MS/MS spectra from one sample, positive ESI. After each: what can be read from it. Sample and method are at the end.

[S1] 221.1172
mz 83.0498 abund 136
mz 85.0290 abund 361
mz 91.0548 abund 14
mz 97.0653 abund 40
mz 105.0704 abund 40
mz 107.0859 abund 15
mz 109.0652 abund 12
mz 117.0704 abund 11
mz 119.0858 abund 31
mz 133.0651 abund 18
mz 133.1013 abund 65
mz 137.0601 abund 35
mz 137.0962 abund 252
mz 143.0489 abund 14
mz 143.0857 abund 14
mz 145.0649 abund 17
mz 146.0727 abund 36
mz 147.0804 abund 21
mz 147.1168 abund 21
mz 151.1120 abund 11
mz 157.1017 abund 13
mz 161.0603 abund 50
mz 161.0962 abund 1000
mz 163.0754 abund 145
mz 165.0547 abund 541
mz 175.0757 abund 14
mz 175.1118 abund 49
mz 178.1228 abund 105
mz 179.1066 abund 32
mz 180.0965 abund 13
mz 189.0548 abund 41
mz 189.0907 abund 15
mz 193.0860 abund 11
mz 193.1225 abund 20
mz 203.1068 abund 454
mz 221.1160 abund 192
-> Assigned ions: 165.0547 C9H9O3+, 161.0962 C11H13O+. The ion is C13H17O3+. (p = 1.00). It comes off at 6.5 min.

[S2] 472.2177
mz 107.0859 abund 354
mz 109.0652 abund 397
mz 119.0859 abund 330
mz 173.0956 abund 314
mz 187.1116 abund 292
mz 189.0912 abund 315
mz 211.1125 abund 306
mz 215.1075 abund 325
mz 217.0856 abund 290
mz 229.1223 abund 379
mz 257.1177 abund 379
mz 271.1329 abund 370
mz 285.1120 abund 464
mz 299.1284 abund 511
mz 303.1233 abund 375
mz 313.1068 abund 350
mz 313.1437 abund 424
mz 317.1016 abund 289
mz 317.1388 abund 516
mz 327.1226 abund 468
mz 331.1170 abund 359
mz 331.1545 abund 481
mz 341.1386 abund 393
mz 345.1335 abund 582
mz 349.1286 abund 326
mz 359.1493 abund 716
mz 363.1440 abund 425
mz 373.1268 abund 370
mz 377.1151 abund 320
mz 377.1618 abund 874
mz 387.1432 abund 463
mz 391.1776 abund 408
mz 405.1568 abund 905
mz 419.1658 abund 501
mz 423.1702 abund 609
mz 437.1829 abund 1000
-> Fragment formulas: 437.1829 C22H29O9+, 405.1568 C21H25O8+, 377.1618 C20H25O7+, 359.1493 C20H23O6+. C22H34NO10+; most likely C22H30O10 as [M+NH4]+. No structure assigned. (p = 0.93). It comes off at 6.6 min.

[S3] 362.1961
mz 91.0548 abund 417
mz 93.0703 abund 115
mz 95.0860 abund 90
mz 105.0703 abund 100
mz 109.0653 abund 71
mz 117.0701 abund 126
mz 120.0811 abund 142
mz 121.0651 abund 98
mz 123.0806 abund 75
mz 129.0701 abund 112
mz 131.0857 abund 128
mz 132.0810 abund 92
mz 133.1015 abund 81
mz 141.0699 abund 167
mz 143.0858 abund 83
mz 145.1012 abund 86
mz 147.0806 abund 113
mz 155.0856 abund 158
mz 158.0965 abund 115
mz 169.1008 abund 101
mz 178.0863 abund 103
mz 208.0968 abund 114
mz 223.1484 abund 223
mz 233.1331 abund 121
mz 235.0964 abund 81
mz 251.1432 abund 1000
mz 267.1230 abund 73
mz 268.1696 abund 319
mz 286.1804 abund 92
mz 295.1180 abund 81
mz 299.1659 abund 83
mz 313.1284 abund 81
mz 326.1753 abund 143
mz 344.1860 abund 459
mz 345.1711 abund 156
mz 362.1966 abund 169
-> Peaks explained: 344.1860 C20H26NO4+, 268.1696 C18H22NO+, 251.1432 C18H19O+, 91.0548 C7H7+. The ion is C20H28NO5+. (p = 1.00). It comes off at 6.6 min.

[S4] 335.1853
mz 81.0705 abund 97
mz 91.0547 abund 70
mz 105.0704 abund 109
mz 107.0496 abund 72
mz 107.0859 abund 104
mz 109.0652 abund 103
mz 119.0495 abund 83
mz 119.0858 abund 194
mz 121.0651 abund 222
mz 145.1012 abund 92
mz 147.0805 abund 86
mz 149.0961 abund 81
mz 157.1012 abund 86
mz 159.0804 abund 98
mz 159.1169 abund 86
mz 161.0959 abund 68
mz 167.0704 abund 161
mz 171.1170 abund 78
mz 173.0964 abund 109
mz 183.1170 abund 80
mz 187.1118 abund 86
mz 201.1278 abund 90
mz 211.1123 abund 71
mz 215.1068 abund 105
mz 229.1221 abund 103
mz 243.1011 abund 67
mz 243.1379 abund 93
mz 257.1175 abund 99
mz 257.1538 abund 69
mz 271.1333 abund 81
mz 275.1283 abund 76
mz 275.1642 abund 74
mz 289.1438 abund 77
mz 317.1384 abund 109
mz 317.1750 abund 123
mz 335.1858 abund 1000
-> Peaks explained: 317.1750 C19H25O4+, 173.0964 C12H13O+, 167.0704 C9H11O3+, 121.0651 C8H9O+, 119.0858 C9H11+, 105.0704 C8H9+. The ion is C19H27O5+. (p = 1.00). It comes off at 6.7 min.

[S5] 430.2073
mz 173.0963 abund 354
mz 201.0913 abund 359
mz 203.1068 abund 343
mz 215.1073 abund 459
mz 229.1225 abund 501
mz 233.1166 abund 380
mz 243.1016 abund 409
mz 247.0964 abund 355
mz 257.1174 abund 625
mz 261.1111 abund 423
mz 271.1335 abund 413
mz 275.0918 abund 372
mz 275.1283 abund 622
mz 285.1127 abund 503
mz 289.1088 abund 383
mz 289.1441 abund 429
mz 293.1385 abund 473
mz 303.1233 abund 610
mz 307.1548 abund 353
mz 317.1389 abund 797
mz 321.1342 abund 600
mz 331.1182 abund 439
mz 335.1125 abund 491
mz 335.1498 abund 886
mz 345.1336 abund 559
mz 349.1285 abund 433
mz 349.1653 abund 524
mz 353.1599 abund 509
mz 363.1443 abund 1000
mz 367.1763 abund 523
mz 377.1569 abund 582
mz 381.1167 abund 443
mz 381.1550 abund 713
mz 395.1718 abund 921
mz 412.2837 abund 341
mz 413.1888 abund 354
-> Assigned ions: 395.1718 C20H27O8+, 363.1443 C19H23O7+. C20H32NO9+; most likely C20H28O9 as [M+NH4]+. No structure assigned. (p = 0.98). It comes off at 6.8 min.

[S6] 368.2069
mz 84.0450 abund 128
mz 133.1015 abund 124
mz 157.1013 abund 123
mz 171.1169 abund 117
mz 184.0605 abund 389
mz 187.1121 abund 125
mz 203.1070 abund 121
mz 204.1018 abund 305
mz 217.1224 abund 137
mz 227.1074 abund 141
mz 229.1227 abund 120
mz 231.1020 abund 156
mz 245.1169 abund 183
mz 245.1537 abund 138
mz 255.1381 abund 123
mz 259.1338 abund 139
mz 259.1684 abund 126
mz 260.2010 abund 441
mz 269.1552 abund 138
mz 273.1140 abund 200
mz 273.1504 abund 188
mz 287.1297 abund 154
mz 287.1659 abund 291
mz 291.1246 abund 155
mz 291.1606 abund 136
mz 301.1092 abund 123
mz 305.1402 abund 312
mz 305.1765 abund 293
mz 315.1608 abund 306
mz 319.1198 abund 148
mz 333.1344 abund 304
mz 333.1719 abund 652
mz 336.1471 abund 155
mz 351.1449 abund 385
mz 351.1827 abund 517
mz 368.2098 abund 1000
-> Fragments: 333.1719 C19H25O5+, 305.1402 C17H21O5+, 260.2010 C17H26NO+, 184.0605 C8H10NO4+. The ion is C19H30NO6+. (p = 1.00). It comes off at 6.8 min.

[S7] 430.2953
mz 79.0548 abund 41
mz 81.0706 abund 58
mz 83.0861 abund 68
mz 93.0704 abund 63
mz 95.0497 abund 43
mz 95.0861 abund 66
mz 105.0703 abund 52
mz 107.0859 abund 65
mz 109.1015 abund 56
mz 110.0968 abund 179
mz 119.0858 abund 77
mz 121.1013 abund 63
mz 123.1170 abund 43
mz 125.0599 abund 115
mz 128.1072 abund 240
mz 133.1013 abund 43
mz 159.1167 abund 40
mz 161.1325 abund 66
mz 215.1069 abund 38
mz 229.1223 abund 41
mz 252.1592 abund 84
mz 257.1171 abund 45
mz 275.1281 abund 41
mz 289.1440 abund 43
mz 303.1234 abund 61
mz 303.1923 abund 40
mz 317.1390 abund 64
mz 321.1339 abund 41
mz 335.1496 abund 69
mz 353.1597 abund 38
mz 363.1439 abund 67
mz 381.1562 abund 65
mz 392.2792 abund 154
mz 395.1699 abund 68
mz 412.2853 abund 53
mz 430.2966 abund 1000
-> Peaks explained: 128.1072 C7H14NO+, 125.0599 C7H9O2+, 110.0968 C7H12N+. The ion is C26H40NO4+. (p = 0.99). It comes off at 6.9 min.

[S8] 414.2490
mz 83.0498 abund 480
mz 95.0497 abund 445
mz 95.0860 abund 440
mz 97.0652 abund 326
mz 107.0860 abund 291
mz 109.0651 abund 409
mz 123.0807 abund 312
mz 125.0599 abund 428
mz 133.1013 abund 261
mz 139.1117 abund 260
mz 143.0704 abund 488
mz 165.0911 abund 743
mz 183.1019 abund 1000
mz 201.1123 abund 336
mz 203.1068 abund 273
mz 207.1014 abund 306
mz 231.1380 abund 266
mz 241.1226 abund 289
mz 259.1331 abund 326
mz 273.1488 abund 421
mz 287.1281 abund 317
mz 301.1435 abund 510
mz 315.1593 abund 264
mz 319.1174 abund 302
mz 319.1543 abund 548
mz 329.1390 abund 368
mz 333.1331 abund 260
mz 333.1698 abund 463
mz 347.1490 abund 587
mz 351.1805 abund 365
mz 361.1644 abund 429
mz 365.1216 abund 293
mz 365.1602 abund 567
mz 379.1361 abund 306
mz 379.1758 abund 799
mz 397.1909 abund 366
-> The ion is C21H36NO7+. (p = 0.95). It comes off at 7.0 min.

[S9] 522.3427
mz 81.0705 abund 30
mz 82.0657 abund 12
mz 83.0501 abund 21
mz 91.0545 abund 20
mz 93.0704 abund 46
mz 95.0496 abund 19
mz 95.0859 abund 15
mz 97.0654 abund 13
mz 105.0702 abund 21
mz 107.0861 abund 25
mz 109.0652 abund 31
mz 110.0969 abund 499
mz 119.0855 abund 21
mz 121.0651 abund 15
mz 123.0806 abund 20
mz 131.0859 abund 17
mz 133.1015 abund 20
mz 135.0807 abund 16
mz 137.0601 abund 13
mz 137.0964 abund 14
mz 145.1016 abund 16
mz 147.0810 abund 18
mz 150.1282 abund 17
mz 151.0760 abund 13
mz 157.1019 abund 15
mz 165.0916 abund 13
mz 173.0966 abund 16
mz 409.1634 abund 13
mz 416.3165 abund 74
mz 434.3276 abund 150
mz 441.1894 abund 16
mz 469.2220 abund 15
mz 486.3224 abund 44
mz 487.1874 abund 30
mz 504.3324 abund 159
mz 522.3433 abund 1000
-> Assigned ions: 504.3324 C29H46NO6+, 110.0969 C7H12N+. The ion is C29H48NO7+. (p = 0.99). It comes off at 7.0 min.

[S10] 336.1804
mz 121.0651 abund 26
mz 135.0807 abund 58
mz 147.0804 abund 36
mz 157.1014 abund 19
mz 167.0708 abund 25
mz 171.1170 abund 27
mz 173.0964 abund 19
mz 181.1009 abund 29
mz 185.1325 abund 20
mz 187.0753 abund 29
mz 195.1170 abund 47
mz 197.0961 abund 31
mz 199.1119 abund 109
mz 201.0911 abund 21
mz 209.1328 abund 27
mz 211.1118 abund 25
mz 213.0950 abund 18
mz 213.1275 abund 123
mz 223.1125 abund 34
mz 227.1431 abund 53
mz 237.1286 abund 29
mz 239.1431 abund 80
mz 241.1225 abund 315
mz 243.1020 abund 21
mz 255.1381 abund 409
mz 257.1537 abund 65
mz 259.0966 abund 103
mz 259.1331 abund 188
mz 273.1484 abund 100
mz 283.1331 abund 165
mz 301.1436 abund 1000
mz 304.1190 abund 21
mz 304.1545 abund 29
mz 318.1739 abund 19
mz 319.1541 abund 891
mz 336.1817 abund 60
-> Fragment formulas: 301.1436 C18H21O4+, 255.1381 C17H19O2+, 241.1225 C16H17O2+. C18H26NO5+; most likely C18H22O5 as [M+NH4]+. No structure assigned. (p = 0.99). It comes off at 7.0 min.

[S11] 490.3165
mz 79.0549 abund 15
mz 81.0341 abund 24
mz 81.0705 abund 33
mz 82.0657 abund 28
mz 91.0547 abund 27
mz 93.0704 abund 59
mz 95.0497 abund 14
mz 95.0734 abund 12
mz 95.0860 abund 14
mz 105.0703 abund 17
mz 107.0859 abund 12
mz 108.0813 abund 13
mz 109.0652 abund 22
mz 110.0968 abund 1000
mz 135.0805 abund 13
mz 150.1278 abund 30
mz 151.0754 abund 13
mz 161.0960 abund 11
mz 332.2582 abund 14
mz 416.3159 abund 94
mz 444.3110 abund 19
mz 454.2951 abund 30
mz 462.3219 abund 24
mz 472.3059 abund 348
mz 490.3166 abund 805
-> Main product ions: 110.0968 C7H12N+, 93.0704 C7H9+. The ion is C28H44NO6+. (p = 1.00). It comes off at 7.0 min.
Candidates for C28H43NO6 [M+H]+, with the chance of each: 0.14 Borrelidin, CC1CC(C)CC(C)C(O)C(C#N)=CC=CCC(C2CCCC2C(=O)O)OC(=O)CC(O)C(C)C1; 0.86 something else

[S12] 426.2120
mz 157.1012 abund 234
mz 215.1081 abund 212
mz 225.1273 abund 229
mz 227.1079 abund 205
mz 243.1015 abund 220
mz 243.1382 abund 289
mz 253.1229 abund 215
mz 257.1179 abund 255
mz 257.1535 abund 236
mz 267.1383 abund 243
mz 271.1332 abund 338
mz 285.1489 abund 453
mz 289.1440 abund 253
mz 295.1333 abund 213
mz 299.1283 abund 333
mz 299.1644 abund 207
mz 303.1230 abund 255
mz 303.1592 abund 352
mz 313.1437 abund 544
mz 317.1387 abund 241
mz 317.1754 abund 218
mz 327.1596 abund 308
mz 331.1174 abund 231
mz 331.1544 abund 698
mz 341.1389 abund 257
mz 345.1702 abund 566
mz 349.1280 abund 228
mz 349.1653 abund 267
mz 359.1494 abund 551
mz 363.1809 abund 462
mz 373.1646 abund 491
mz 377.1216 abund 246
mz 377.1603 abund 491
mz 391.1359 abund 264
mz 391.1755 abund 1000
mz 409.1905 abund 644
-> C21H32NO8+; most likely C21H28O8 as [M+NH4]+. No structure assigned. (p = 0.98). It comes off at 7.0 min.

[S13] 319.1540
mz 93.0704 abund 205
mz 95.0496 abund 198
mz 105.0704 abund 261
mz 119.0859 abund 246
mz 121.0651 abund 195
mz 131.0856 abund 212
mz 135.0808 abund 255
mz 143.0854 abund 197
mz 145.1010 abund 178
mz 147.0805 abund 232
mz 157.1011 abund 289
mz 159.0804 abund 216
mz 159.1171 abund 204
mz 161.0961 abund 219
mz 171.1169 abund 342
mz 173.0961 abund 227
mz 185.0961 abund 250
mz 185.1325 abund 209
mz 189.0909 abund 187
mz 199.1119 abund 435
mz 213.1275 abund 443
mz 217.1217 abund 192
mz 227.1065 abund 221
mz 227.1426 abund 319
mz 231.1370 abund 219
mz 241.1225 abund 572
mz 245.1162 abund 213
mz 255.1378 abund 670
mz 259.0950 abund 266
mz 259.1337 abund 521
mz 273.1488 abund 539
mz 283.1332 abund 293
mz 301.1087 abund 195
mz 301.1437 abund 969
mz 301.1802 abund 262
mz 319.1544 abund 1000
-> Assigned ions: 301.1437 C18H21O4+, 273.1488 C17H21O3+, 259.1337 C16H19O3+, 241.1225 C16H17O2+. The ion is C18H23O5+. (p = 1.00). It comes off at 7.0 min.

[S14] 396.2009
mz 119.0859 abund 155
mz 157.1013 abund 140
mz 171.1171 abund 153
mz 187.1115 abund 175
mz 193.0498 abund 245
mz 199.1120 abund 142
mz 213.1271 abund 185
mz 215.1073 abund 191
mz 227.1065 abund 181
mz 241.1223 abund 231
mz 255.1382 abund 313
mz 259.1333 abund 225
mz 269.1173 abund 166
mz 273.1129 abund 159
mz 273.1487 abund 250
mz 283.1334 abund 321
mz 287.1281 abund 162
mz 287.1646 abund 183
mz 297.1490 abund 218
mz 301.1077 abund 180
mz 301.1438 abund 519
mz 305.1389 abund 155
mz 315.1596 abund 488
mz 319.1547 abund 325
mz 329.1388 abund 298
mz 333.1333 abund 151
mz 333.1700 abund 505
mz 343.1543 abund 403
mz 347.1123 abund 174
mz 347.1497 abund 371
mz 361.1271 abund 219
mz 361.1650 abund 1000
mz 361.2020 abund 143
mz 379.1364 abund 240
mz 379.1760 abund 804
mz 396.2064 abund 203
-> Main product ions: 379.1760 C20H27O7+, 361.1650 C20H25O6+, 333.1700 C19H25O5+, 301.1438 C18H21O4+. C20H30NO7+; most likely C20H26O7 as [M+NH4]+. No structure assigned. (p = 0.99). It comes off at 7.0 min.

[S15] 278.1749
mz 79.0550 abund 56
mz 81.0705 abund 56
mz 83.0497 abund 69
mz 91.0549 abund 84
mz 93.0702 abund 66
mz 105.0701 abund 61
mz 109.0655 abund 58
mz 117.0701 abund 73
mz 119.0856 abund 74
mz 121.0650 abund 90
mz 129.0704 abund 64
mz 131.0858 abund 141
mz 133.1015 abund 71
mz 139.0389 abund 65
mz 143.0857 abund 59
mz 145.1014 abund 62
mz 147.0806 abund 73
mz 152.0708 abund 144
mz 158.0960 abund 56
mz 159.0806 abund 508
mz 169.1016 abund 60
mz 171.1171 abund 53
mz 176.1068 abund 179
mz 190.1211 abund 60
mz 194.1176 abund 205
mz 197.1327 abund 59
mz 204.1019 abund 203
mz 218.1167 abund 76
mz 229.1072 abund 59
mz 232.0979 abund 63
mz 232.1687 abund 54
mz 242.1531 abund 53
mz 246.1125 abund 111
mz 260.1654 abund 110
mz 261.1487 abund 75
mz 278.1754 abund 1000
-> Main product ions: 204.1019 C12H14NO2+, 194.1176 C11H16NO2+, 159.0806 C11H11O+. The ion is C16H24NO3+. (p = 0.99). It comes off at 7.1 min.

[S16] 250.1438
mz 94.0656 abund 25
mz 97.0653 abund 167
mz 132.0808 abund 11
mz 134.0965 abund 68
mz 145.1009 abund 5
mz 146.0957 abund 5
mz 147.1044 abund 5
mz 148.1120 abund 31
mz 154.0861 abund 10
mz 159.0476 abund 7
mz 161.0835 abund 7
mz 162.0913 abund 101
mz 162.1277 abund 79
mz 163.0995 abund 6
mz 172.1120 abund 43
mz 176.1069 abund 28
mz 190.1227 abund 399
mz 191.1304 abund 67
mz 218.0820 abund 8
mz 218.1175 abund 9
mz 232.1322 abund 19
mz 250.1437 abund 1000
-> The ion is C14H20NO3+. (p = 1.00). It comes off at 7.1 min.

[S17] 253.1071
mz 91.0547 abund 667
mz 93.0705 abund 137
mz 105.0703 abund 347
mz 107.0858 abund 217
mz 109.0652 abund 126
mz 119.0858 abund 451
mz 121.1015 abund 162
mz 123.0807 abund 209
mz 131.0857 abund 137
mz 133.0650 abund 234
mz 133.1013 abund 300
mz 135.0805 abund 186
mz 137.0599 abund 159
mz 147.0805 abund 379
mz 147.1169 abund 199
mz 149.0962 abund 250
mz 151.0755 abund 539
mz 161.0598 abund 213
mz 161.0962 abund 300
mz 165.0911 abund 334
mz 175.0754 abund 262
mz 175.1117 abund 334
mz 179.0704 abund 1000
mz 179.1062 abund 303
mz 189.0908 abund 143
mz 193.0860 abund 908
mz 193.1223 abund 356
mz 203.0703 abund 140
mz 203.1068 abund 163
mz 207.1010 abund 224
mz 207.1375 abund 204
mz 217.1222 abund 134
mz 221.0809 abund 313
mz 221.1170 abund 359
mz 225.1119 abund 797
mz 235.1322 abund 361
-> Fragment formulas: 193.0860 C11H13O3+, 179.0704 C10H11O3+. The ion is C13H17O5+. (p = 1.00). It comes off at 7.2 min.

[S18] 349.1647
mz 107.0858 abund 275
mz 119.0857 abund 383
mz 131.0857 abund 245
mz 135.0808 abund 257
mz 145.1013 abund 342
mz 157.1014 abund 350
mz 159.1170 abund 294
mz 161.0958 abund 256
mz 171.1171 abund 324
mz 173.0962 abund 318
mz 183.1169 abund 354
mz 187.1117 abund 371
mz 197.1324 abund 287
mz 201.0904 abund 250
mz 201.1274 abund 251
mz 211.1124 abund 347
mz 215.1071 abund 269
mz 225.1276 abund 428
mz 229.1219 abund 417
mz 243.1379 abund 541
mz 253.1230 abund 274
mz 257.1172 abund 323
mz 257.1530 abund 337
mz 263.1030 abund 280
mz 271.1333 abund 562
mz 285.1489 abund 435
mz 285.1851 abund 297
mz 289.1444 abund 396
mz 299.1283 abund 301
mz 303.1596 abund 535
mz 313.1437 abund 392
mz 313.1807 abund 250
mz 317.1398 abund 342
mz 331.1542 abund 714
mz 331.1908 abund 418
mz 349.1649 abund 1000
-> Assigned ions: 331.1542 C19H23O5+, 303.1596 C18H23O4+, 285.1489 C18H21O3+, 271.1333 C17H19O3+, 243.1379 C16H19O2+, 225.1276 C16H17O+. The ion is C19H25O6+. (p = 1.00). It comes off at 7.2 min.

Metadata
Source given for the study: environmental samples
Acquired on: Q Exactive
Preparation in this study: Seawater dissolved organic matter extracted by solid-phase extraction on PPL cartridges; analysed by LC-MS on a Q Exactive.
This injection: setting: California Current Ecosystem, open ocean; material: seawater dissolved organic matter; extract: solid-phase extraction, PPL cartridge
Dataset: Student Cruise 2020 California Current Ecosystem
